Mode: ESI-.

{"id": 1, "precMz": 477.2704, "precursorCharge": "1-", "mz": [418.253, 417.249, 161.046, 159.030, 119.035, 113.025, 101.024, 99.009, 89.024, 85.030, 83.014, 73.029, 71.014, 59.014], "intensity": [47, 548, 193, 25, 38, 97, 137, 31, 92, 113, 23, 57, 232, 1000], "label": ["", "C21H37O8-", "C6H9O5-", "C6H7O5-", "", "C5H5O3-", "C4H5O3-", "C4H3O3-", "C3H5O3-", "C4H5O2-", "C4H3O2-", "C3H5O2-", "C3H3O2-", "C2H3O2-"]}
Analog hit: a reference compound | CC(O)C=CC1C(C)C(OC2OC(CO)C(O)C(O)C2O)C(O)CC1(C)C | [M+CH3COO]- | delta +28.0313 | +C2H4. That gives C21H38O8 ([M+CH3COO]-). The scaffold is a hypothesis. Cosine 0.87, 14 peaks. Energy setting: 27.5.

{"id": 2, "precMz": 481.0988, "precursorCharge": "1-", "mz": [481.098, 175.004, 169.014, 167.035, 153.019, 151.004, 125.024, 107.014, 85.029, 83.014, 65.003, 61.988, 59.014, 57.035], "intensity": [1000, 52, 205, 73, 76, 667, 384, 147, 52, 102, 85, 55, 71, 57], "label": ["precursor", "", "C7H5O5-", "C8H7O4-", "C7H5O4-", "", "C6H5O3-", "", "C4H5O2-", "C4H3O2-", "C4HO-", "", "C2H3O2-", "C3H5O-"]}
Ion C21H21O13-, likely [M-H]- of C21H22O13; structure open. Energy setting: 27.5.

{"id": 3, "precMz": 477.1976, "precursorCharge": "1-", "mz": [477.197, 345.155, 315.072, 161.025, 152.012, 121.102, 113.025, 108.022, 101.024, 89.024, 85.030, 73.029, 71.014, 59.014], "intensity": [1000, 520, 157, 217, 240, 96, 167, 154, 240, 227, 159, 103, 407, 462], "label": ["precursor", "C16H25O8-", "C13H15O9-", "C9H5O3-", "C7H4O4-•", "C9H13-", "C5H5O3-", "C6H4O2-•", "C4H5O3-", "C3H5O3-", "C4H5O2-", "C3H5O2-", "C3H3O2-", "C2H3O2-"]}
Ion C21H33O12-, likely [M-H]- of C21H34O12; structure open. Energy setting: 27.5.

{"id": 4, "precMz": 481.2440, "precursorCharge": "1-", "mz": [463.234, 421.223, 261.186, 141.020, 137.024, 129.019, 121.030, 113.024, 111.009, 93.035, 85.030, 71.014, 61.988, 59.014], "intensity": [375, 107, 567, 101, 1000, 89, 80, 80, 90, 475, 447, 127, 136, 431], "label": ["C25H35O8-", "C23H33O7-", "C17H25O2-", "C6H5O4-", "C7H5O3-", "C5H5O4-", "C7H5O2-", "C5H5O3-", "C5H3O3-", "C6H5O-", "C4H5O2-", "C3H3O2-", "", "C2H3O2-"]}
The ion is best explained as C25H37O9-. Energy setting: 27.5.

{"id": 5, "precMz": 476.2782, "precursorCharge": "1-", "mz": [476.278, 280.236, 279.233, 214.049, 78.959], "intensity": [122, 60, 1000, 23, 49], "label": ["precursor", "", "C18H31O2-", "", "O3P-"]}
Level 3: LPE 18:2 | C23H44NO7P | [M-H]-. The chain is known only by its carbons and double bonds. Energy setting: 27.5.

{"id": 6, "precMz": 475.2551, "precursorCharge": "1-", "mz": [433.244, 415.233, 179.056, 161.045, 145.030, 123.045, 119.035, 113.024, 101.024, 89.024, 85.030, 73.030, 71.014, 59.014], "intensity": [61, 111, 108, 86, 113, 49, 144, 195, 194, 296, 106, 55, 298, 1000], "label": ["", "C21H35O8-", "C6H11O6-", "C6H9O5-", "C9H5O2-", "C7H7O2-", "C4H7O4-", "C5H5O3-", "C4H5O3-", "C3H5O3-", "C4H5O2-", "C3H5O2-", "C3H3O2-", "C2H3O2-"]}
The ion is C23H39O10-. Energy setting: 27.5.

{"id": 7, "precMz": 481.1713, "precursorCharge": "1-", "mz": [481.171, 315.072, 231.103, 202.064, 191.056, 187.076, 153.019, 152.011, 109.030, 108.022, 93.034, 85.029, 71.014, 59.014], "intensity": [1000, 41, 95, 55, 422, 62, 138, 528, 322, 442, 40, 73, 53, 47], "label": ["precursor", "C13H15O9-", "C14H15O3-", "C12H10O3-•", "C7H11O6-", "C12H11O2-", "C7H5O4-", "C7H4O4-•", "C6H5O2-", "C6H4O2-•", "C6H5O-", "C4H5O2-", "C3H3O2-", "C2H3O2-"]}
Ion C23H29O11-, likely [M-H]- of C23H30O11; structure open. Likely class: Saccharolipids. Energy setting: 27.5.
Chance of each structure for C23H30O11 [M-H]-: CC(C)(O)C1CC=C(C(=O)OCC2OC(Oc3ccc(O)c(C(=O)O)c3)C(O)C(O)C2O)CC1 (in silico), p=0.15 | not listed, p=0.85

{"id": 8, "precMz": 479.2438, "precursorCharge": "1-", "mz": [479.244, 342.111, 179.035, 177.056, 175.040, 163.040, 162.032, 151.040, 137.024, 136.017, 123.009, 122.037, 121.030, 109.030], "intensity": [640, 1000, 134, 148, 83, 357, 140, 378, 266, 321, 111, 99, 84, 111], "label": ["precursor", "C19H18O6-•", "C9H7O4-", "C10H9O3-", "C10H7O3-", "C9H7O3-", "C9H6O3-•", "C8H7O3-", "C7H5O3-", "C7H4O3-•", "", "", "C7H5O2-", "C6H5O2-"]}
Ion C29H35O6-, likely [M-H]- of C29H36O6; structure open. Likely class: Furanoid lignans. Energy setting: 27.5.

{"id": 9, "precMz": 477.2705, "precursorCharge": "1-", "mz": [418.253, 417.249, 193.088, 179.056, 161.046, 119.035, 113.024, 101.024, 89.024, 85.029, 83.014, 73.029, 71.014, 59.014], "intensity": [48, 575, 36, 68, 231, 98, 151, 230, 190, 140, 39, 70, 341, 1000], "label": ["", "C21H37O8-", "", "", "C6H9O5-", "", "C5H5O3-", "C4H5O3-", "C3H5O3-", "C4H5O2-", "C4H3O2-", "C3H5O2-", "C3H3O2-", "C2H3O2-"]}
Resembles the [M+CH3COO]- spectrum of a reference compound (CC(O)C=CC1C(C)C(OC2OC(CO)C(O)C(O)C2O)C(O)CC1(C)C, m/z 449.2392); the precursor differs by +C2H4. Likely C21H38O8, observed as [M+CH3COO]-. Treat the relationship as a lead only. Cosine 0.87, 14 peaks. Energy setting: 27.5.

{"id": 10, "precMz": 479.1560, "precursorCharge": "1-", "mz": [479.159, 313.130, 251.056, 183.102, 173.009, 129.019, 121.030, 111.009, 96.960, 85.029, 83.014, 61.988, 59.014, 57.034], "intensity": [202, 97, 64, 98, 172, 511, 288, 159, 154, 1000, 57, 166, 73, 155], "label": ["precursor", "C15H21O7-", "C12H11O6-", "C10H15O3-", "C6H5O6-", "C5H5O4-", "C7H5O2-", "C5H3O3-", "", "C4H5O2-", "C4H3O2-", "", "C2H3O2-", "C3H5O-"]}
The ion is C23H27O11-. Energy setting: 27.5.

{"id": 11, "precMz": 477.1979, "precursorCharge": "1-", "mz": [477.197, 346.159, 345.155, 183.102, 161.046, 121.102, 119.035, 113.025, 101.024, 89.024, 85.030, 73.030, 71.014, 59.014], "intensity": [586, 57, 1000, 55, 119, 95, 95, 215, 315, 293, 198, 118, 510, 808], "label": ["precursor", "", "C16H25O8-", "C10H15O3-", "C6H9O5-", "", "C4H7O4-", "C5H5O3-", "C4H5O3-", "C3H5O3-", "C4H5O2-", "C3H5O2-", "C3H3O2-", "C2H3O2-"]}
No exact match. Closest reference: a known compound, CC1(C)C2CC=C(COC3OC(COC4OCC(O)(CO)C4O)C(O)C(O)C3O)C1C2 ([M-H]- 445.2079), shifted by +31.9898 (+O2). So [M-H]- of C21H34O12. Suggests two more oxygens. The formula is firmer than the structure. Energy setting: 27.5.

{"id": 12, "precMz": 479.1196, "precursorCharge": "1-", "mz": [479.120, 311.077, 297.061, 167.035, 166.027, 153.019, 152.012, 151.004, 123.045, 109.030, 108.022, 71.014, 61.988, 59.014], "intensity": [449, 341, 377, 1000, 83, 223, 589, 69, 234, 107, 313, 61, 69, 71], "label": ["precursor", "C14H15O8-", "C13H13O8-", "C8H7O4-", "", "C7H5O4-", "C7H4O4-•", "", "C7H7O2-", "C6H5O2-", "C6H4O2-•", "C3H3O2-", "", "C2H3O2-"]}
The ion is C22H23O12-. Likely class: Tannins. Energy setting: 27.5.

{"id": 13, "precMz": 483.1871, "precursorCharge": "1-", "mz": [483.187, 185.118, 153.020, 152.011, 109.030, 108.022, 95.014, 85.030, 61.988, 59.014], "intensity": [1000, 104, 152, 587, 307, 811, 18, 19, 18, 17], "label": ["precursor", "C10H17O3-", "C7H5O4-", "C7H4O4-•", "C6H5O2-", "C6H4O2-•", "", "", "", ""]}
Ion C23H31O11-, likely [M-H]- of C23H32O11; structure open. Energy setting: 27.5.

{"id": 14, "precMz": 479.1197, "precursorCharge": "1-", "mz": [479.119, 317.103, 311.077, 297.061, 233.045, 191.035, 167.035, 153.019, 149.024, 125.025, 123.045, 81.035, 61.988, 59.014], "intensity": [624, 145, 208, 68, 294, 669, 1000, 110, 213, 74, 680, 79, 273, 172], "label": ["precursor", "", "C14H15O8-", "C13H13O8-", "C12H9O5-", "C10H7O4-", "C8H7O4-", "C7H5O4-", "C8H5O3-", "C6H5O3-", "C7H7O2-", "C5H5O-", "", "C2H3O2-"]}
The ion is C22H23O12-. Energy setting: 27.5.

{"id": 15, "precMz": 481.0987, "precursorCharge": "1-", "mz": [481.094, 346.086, 345.082, 315.072, 183.030, 165.019, 163.040, 153.019, 139.040, 137.024, 109.030, 97.029, 95.050, 71.050], "intensity": [29, 36, 669, 26, 111, 219, 34, 138, 1000, 36, 89, 176, 65, 57], "label": ["", "", "C14H17O10-", "", "C8H7O5-", "C8H5O4-", "", "C7H5O4-", "C7H7O3-", "", "C6H5O2-", "C5H5O2-", "C6H7O-", "C4H7O-"]}
Ion C21H21O13-, likely [M-H]- of C21H22O13; structure open. Energy setting: 27.5.

{"id": 16, "precMz": 477.0679, "precursorCharge": "1-", "mz": [477.063, 345.155, 301.035, 178.999, 161.025, 152.012, 151.004, 113.025, 101.025, 89.024, 85.030, 71.014, 61.988, 59.014], "intensity": [90, 304, 1000, 123, 101, 102, 291, 98, 124, 153, 95, 213, 201, 343], "label": ["precursor", "", "C15H9O7-", "", "C9H5O3-", "C7H4O4-•", "", "C5H5O3-", "C4H5O3-", "C3H5O3-", "C4H5O2-", "C3H3O2-", "", "C2H3O2-"]}
The ion is C21H17O13-. Energy setting: 27.5.

{"id": 17, "precMz": 479.1558, "precursorCharge": "1-", "mz": [357.119, 313.129, 295.046, 251.128, 251.056, 189.056, 183.103, 173.009, 129.019, 121.030, 111.009, 85.030, 83.014, 57.034], "intensity": [53, 54, 42, 48, 60, 51, 96, 108, 253, 198, 120, 1000, 47, 130], "label": ["", "C15H21O7-", "C13H11O8-", "", "C12H11O6-", "C11H9O3-", "C10H15O3-", "C6H5O6-", "C5H5O4-", "C7H5O2-", "C5H3O3-", "C4H5O2-", "C4H3O2-", "C3H5O-"]}
Ion C23H27O11-, likely [M-H]- of C23H28O11; structure open. Energy setting: 27.5.

{"id": 18, "precMz": 477.1978, "precursorCharge": "1-", "mz": [477.197, 345.155, 183.102, 161.046, 121.102, 119.035, 113.025, 101.024, 89.024, 85.030, 73.029, 71.014, 61.988, 59.014], "intensity": [994, 1000, 92, 120, 126, 126, 241, 358, 309, 237, 128, 594, 73, 768], "label": ["precursor", "C16H25O8-", "C10H15O3-", "C6H9O5-", "", "C4H7O4-", "C5H5O3-", "C4H5O3-", "C3H5O3-", "C4H5O2-", "C3H5O2-", "C3H3O2-", "", "C2H3O2-"]}
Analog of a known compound (CC1(C)C2CC=C(COC3OC(COC4OCC(O)(CO)C4O)C(O)C(O)C3O)C1C2); mass difference +31.9898, +O2. Ion C21H33O12-, neutral C21H34O12. Most simply two more oxygens, position undetermined. Treat the relationship as a lead only. Energy setting: 27.5.

{"id": 19, "precMz": 483.2726, "precursorCharge": "1-", "mz": [483.273, 256.236, 255.233, 227.033, 152.996, 78.959], "intensity": [368, 56, 1000, 29, 139, 62], "label": ["precursor", "", "C16H31O2-", "", "C3H6O5P-", "O3P-"]}
[M-H]- of LPG 16:0, C22H45O9P (rule-based lipid annotation). The spectrum gives chain length, not branching or attachment site. Energy setting: 27.5.

{"id": 20, "precMz": 478.2940, "precursorCharge": "1-", "mz": [478.294, 282.252, 281.248, 214.049, 78.959], "intensity": [131, 68, 1000, 23, 45], "label": ["precursor", "", "C18H33O2-", "", "O3P-"]}
Fragments are those of a lysophosphatidylethanolamine. Mass fits LPE 18:1, C23H46NO7P, as [M-H]-. The chain is known only by its carbons and double bonds. Energy setting: 27.5.

{"id": 21, "precMz": 481.2575, "precursorCharge": "1-", "mz": [481.257, 254.220, 253.217, 245.043, 227.032, 171.007, 152.996, 96.970, 78.959, 70.103, 61.988], "intensity": [551, 29, 622, 1000, 28, 169, 614, 33, 437, 39, 28], "label": ["precursor", "", "C16H29O2-", "C6H14O8P-", "", "C3H8O6P-", "C3H6O5P-", "", "O3P-", "", ""]}
lysophosphatidylglycerol; LPG 16:1; C22H43O9P; [M-H]-. Energy setting: 27.5.

{"id": 22, "precMz": 482.1883, "precursorCharge": "1-", "mz": [375.203, 333.190, 137.024, 101.024, 71.014, 61.988, 59.014], "intensity": [37, 26, 21, 21, 26, 1000, 365], "label": ["", "", "", "", "", "", "C2H3O2-"]}
Precursor ion composition C19H32NO13-; no structure assigned. Energy setting: 27.5.

{"id": 23, "precMz": 480.1724, "precursorCharge": "1-", "mz": [373.188, 331.176, 71.014, 61.988, 59.014], "intensity": [24, 22, 31, 1000, 317], "label": ["", "", "", "", "C2H3O2-"]}
Formula only (level 4): ion C19H30NO13-; adduct uncertain. Energy setting: 27.5.

{"id": 24, "precMz": 476.2781, "precursorCharge": "1-", "mz": [476.278, 280.236, 279.233, 214.049, 196.038, 171.006, 152.996, 140.012, 96.970, 78.959], "intensity": [499, 63, 1000, 25, 97, 49, 68, 54, 22, 441], "label": ["precursor", "", "", "", "C5H11NO5P-", "C3H8O6P-", "C3H6O5P-", "C2H7NO4P-", "", "O3P-"]}
LPE 18:2, C23H44NO7P, [M-H]-; lysophosphatidylethanolamine by its class-specific fragments. Double-bond position and branching are not determined. Energy setting: 27.5.

{"id": 25, "precMz": 477.1250, "precursorCharge": "1-", "mz": [477.125, 387.093, 369.083, 357.083, 297.062, 279.051, 267.051, 251.056, 249.040, 237.041, 221.046, 209.046, 193.050, 167.035], "intensity": [1000, 453, 117, 300, 204, 347, 525, 120, 646, 132, 331, 140, 126, 180], "label": ["precursor", "C16H19O11-", "C16H17O10-", "C15H17O10-", "C13H13O8-", "", "C12H11O7-", "C12H11O6-", "C12H9O6-", "C11H9O6-", "C11H9O5-", "C10H9O5-", "C10H9O4-", "C8H7O4-"]}
The ion is C19H25O14-. Likely class: Organooxygen compounds. Energy setting: 27.5.

{"id": 26, "precMz": 481.1350, "precursorCharge": "1-", "mz": [481.136, 325.092, 164.044, 163.040, 135.045, 120.054, 119.050, 111.045, 93.035], "intensity": [27, 25, 28, 900, 26, 31, 1000, 44, 25], "label": ["precursor", "", "", "C9H7O3-", "", "", "C8H7O-", "C6H7O2-", ""]}
Ion C22H25O12-, likely [M-H]- of C22H26O12; structure open. Energy setting: 27.5.

{"id": 27, "precMz": 480.1722, "precursorCharge": "1-", "mz": [373.187, 231.102, 191.056, 187.077, 173.046, 161.045, 113.024, 101.024, 89.025, 85.029, 73.029, 71.014, 61.988, 59.014], "intensity": [30, 51, 180, 30, 31, 22, 22, 53, 23, 26, 48, 50, 1000, 371], "label": ["", "C14H15O3-", "C7H11O6-", "", "", "", "", "C4H5O3-", "", "", "C3H5O2-", "C3H3O2-", "", "C2H3O2-"]}
Level 4: C19H30NO13-. Energy setting: 27.5.

{"id": 28, "precMz": 481.1715, "precursorCharge": "1-", "mz": [481.172, 449.145, 307.119, 275.092, 263.129, 231.102, 215.071, 213.092, 202.063, 191.056, 187.076, 173.045, 85.030, 59.014], "intensity": [253, 99, 164, 193, 82, 271, 74, 95, 204, 1000, 458, 109, 101, 72], "label": ["precursor", "C22H25O10-", "C16H19O6-", "C15H15O5-", "C15H19O4-", "C14H15O3-", "C13H11O3-", "C14H13O2-", "C12H10O3-•", "C7H11O6-", "C12H11O2-", "C7H9O5-", "C4H5O2-", "C2H3O2-"]}
Ion C23H29O11-, likely [M-H]- of C23H30O11; structure open. Likely class: Organooxygen compounds. Energy setting: 27.5.

{"id": 29, "precMz": 477.2338, "precursorCharge": "1-", "mz": [477.237, 391.235, 387.119, 161.046, 113.025, 101.024, 89.024, 88.988, 87.009, 85.029, 83.014, 71.014, 61.988, 59.014], "intensity": [28, 71, 33, 26, 47, 73, 49, 54, 41, 55, 26, 91, 36, 1000], "label": ["precursor", "", "", "C6H9O5-", "C5H5O3-", "C4H5O3-", "C3H5O3-", "", "C3H3O3-", "C4H5O2-", "C4H3O2-", "C3H3O2-", "", "C2H3O2-"]}
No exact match. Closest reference: Geranyl 6-O-alpha-L-arabinofuranosyl-beta-D-glucopyranoside, CC(C)=CCCC(C)=CCOC1OC(COC2OC(CO)C(O)C2O)C(O)C(O)C1O ([M-H]- 447.2236), shifted by +30.0106 (+CH2O). Ion C22H37O11-, neutral C22H38O11. Treat the relationship as a lead only. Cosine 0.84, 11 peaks. Energy setting: 27.5.

{"id": 30, "precMz": 477.1037, "precursorCharge": "1-", "mz": [477.103, 462.080, 315.050, 314.043, 300.026, 299.020, 272.030, 271.025, 255.030, 243.030, 215.035, 199.040, 165.991, 161.024], "intensity": [914, 51, 120, 350, 199, 1000, 53, 576, 102, 67, 114, 72, 58, 80], "label": ["precursor", "", "", "C16H10O7-•", "", "", "", "", "", "C13H7O5-", "C12H7O4-", "C12H7O3-", "", "C9H5O3-"]}
[M-H]- of C22H22O12: Isorhamnetin-3-O-glucoside, COc1cc(-c2oc3cc(O)cc(O)c3c(=O)c2OC2OC(CO)C(O)C(O)C2O)ccc1O, or an isomer much like it. Likely class: Flavonoids. Energy setting: 27.5.
Chance of each structure for C22H22O12 [M-H]-: Tamarixin, COc1ccc(-c2oc3cc(O)cc(O)c3c(=O)c2OC2OC(CO)C(O)C(O)C2O)cc1O, p=0.21 | Isorhamnetin-3-O-glucoside, COc1cc(-c2oc3cc(O)cc(O)c3c(=O)c2OC2OC(CO)C(O)C(O)C2O)ccc1O, p=0.09 | not listed, p=0.70

{"id": 31, "precMz": 483.1510, "precursorCharge": "1-", "mz": [483.151, 341.088, 329.088, 239.056, 221.046, 209.046, 193.050, 179.035, 167.035, 137.061, 125.024, 123.045, 95.050, 83.014], "intensity": [275, 160, 328, 101, 201, 1000, 43, 52, 295, 83, 105, 70, 58, 59], "label": ["precursor", "C15H17O9-", "C14H17O9-", "C11H11O6-", "C11H9O5-", "C10H9O5-", "C10H9O4-", "C9H7O4-", "C8H7O4-", "C8H9O2-", "C6H5O3-", "C7H7O2-", "C6H7O-", "C4H3O2-"]}
Ion C22H27O12-, likely [M-H]- of C22H28O12; structure open. Energy setting: 27.5.

{"id": 32, "precMz": 477.1038, "precursorCharge": "1-", "mz": [477.103, 315.050, 314.043, 300.028, 299.020, 286.047, 285.040, 271.025, 270.017, 257.045, 243.030, 242.022, 215.034, 199.040], "intensity": [1000, 104, 487, 61, 87, 76, 223, 371, 104, 108, 388, 71, 33, 33], "label": ["precursor", "", "C16H10O7-•", "C15H8O7-•", "", "", "C15H9O6-", "", "", "C14H9O5-", "C13H7O5-", "", "", "C12H7O3-"]}
[M-H]- of Isorhamnetin-3-O-glucoside (C22H22O12); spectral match. c1(-c2oc3cc(O)cc(O)c3c(=O)c2OC2OC(CO)C(O)C(O)C2O)ccc(O)c(OC)c1 Stereochemistry is not determined. Belongs to Phenylpropanoids and polyketides > Flavonoids. Energy setting: 27.5.

{"id": 33, "precMz": 480.2449, "precursorCharge": "1-", "mz": [173.046, 93.035, 61.988], "intensity": [112, 70, 1000], "label": ["C7H9O5-", "C6H5O-", ""]}
Precursor ion composition C21H38NO11-; no structure assigned. Energy setting: 27.5.

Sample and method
Study organism: Zanthoxylum armatum
Mass spectrometer: Q Exactive
Dataset: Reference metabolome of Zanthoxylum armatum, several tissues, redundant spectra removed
